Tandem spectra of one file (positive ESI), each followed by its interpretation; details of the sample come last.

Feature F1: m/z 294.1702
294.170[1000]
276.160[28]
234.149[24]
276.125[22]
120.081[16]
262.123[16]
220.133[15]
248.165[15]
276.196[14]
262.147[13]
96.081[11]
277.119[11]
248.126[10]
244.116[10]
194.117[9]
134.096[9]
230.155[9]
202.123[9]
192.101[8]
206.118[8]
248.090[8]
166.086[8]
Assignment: The ion is C16H24NO4+. Estimated probability 0.97. Eluted at 39 s.
Annotated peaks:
- m/z 96.081 C6H10N+ (loss of C10H14O4)
- m/z 120.081 C8H10N+ (loss of C8H14O4)
- m/z 134.096 C9H12N+ (loss of C7H12O4)
- m/z 166.086 C9H12NO2+ (loss of C7H12O2)
- m/z 194.117 C11H16NO2+ (loss of C5H8O2)
- m/z 202.123 C13H16NO+ (loss of C3H8O3)
- m/z 206.118 C12H16NO2+ (loss of C4H8O2)
- m/z 220.133 C13H18NO2+ (loss of C3H6O2)
- m/z 230.155 C15H20NO+ (loss of CH2O2 + H2O)
- m/z 234.149 C14H20NO2+ (loss of C2H4O2)
- m/z 248.165 C15H22NO2+ (loss of CH2O2)
- m/z 276.160 C16H22NO3+ (loss of H2O)
- m/z 294.170 precursor

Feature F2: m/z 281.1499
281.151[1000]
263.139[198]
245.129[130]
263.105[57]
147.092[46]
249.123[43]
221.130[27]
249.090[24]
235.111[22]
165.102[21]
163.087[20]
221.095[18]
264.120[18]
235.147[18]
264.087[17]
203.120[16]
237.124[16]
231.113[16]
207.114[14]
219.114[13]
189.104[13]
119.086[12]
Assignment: The ion is C14H21N2O4+. Estimated probability 0.99. Eluted at 40 s.
Annotated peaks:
- m/z 119.086 C9H11+ (loss of C5H10N2O4)
- m/z 147.092 C9H11N2+ (loss of C5H10O4)
- m/z 163.087 C9H11N2O+ (loss of C5H10O3)
- m/z 165.102 C9H13N2O+ (loss of C5H8O3)
- m/z 207.114 C11H15N2O2+ (loss of C3H6O2)
- m/z 219.114 C12H15N2O2+ (loss of C2H6O2)
- m/z 221.130 C12H17N2O2+ (loss of C2H4O2)
- m/z 231.113 C13H15N2O2+ (loss of CH6O2)
- m/z 237.124 C12H17N2O3+ (loss of C2H4O)
- m/z 245.129 C14H17N2O2+ (loss of 2 H2O)
- m/z 263.139 C14H19N2O3+ (loss of H2O)
- m/z 281.151 precursor

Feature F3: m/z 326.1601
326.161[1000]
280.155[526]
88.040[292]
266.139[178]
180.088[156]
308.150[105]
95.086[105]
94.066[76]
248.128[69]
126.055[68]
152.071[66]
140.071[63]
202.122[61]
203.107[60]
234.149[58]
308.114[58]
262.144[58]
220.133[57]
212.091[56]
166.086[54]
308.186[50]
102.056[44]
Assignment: Ion C16H24NO6+, likely [M+H]+ of C16H23NO6; structure open. Likely class: Carboxylic acids and derivatives. Estimated probability 0.94. Eluted at 40 s.
Annotated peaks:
- m/z 88.040 C3H6NO2+
- m/z 94.066 C6H8N+
- m/z 95.086 C7H11+
- m/z 102.056 C4H8NO2+
- m/z 126.055 C6H8NO2+
- m/z 140.071 C7H10NO2+ (loss of C9H14O4)
- m/z 152.071 C8H10NO2+ (loss of C8H14O4)
- m/z 166.086 C9H12NO2+ (loss of C7H12O4)
- m/z 180.088 C6H14NO5+ (loss of C10H10O)
- m/z 202.122 C13H16NO+ (loss of C3H8O5)
- m/z 203.107 C13H15O2+ (loss of C3H9NO4)
- m/z 220.133 C13H18NO2+ (loss of C3H6O4)
- m/z 234.149 C14H20NO2+ (loss of C2H4O4)
- m/z 248.128 C14H18NO3+ (loss of C2H6O3)
- m/z 262.144 C15H20NO3+ (loss of CH2O2 + H2O)
- m/z 266.139 C14H20NO4+ (loss of C2H4O2)
- m/z 280.155 C15H22NO4+ (loss of CH2O2)
- m/z 308.150 C16H22NO5+ (loss of H2O)
- m/z 326.161 precursor

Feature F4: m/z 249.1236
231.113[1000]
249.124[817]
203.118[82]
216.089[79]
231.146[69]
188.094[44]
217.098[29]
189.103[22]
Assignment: The ion is C13H17N2O3+. Estimated probability 1.00. Eluted at 40 s.
Annotated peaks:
- m/z 203.118 C12H15N2O+ (loss of CH2O2)
- m/z 231.113 C13H15N2O2+ (loss of H2O)
- m/z 249.124 precursor

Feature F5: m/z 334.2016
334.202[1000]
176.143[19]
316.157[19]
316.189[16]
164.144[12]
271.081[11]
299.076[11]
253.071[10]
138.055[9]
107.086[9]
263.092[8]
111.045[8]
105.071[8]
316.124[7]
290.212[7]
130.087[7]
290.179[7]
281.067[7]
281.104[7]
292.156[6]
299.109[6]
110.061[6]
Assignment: The ion is C19H28NO4+. Estimated probability 0.91. Eluted at 42 s.
Annotated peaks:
- m/z 105.071 C8H9+
- m/z 107.086 C8H11+
- m/z 110.061 C6H8NO+
- m/z 111.045 C6H7O2+
- m/z 130.087 C6H12NO2+
- m/z 138.055 C7H8NO2+ (loss of C12H20O2)
- m/z 164.144 C11H18N+ (loss of C8H10O4)
- m/z 176.143 C12H18N+ (loss of C7H10O4)
- m/z 290.212 C18H28NO2+ (loss of CO2)
- m/z 334.202 precursor
Ranked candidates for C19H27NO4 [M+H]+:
- Methiosetin, CC(O)C1C(=O)C(=C(O)C2C(C)C=CC3CCCCC32)C(=O)N1C: 0.13
- Drotebanol, COc1ccc2c(c1OC)C13CCN(C)C(C2)C1(O)CCC(O)C3: 0.05
- other: 0.82

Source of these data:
Source given for the study: environmental samples
Mass spectrometer: Q Exactive
Preparation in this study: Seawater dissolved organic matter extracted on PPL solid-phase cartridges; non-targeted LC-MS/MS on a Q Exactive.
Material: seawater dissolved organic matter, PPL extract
Setting: California Current Ecosystem, summer 2019
Extract: PPL solid-phase extraction
Study: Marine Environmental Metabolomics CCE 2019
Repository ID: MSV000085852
